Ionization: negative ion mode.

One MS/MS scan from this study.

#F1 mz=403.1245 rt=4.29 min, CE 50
+++ 50-100%: m/z 223.061 [C11H11O5-]
++ 10-50%: m/z 224.065; 403.122 [C17H23O11- precursor]
+ 0-10%: m/z 138.032; 208.038

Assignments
F1 (403.1245): Likely formula C17H24O11 ([M-H]-, ion C17H23O11-). (p = 0.90).
Structure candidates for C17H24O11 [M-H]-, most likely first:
Feretoside, COC(=O)C1=COC(OC2OC(CO)C(O)C(O)C2O)C2C(CO)=CC(O)C12, p=0.28
10-Hydroxy majoroside, COC(=O)C1=COC(OC2OC(CO)C(O)C(O)C2O)C2=C(CO)C(O)CC12, p=0.08
other, p=0.64
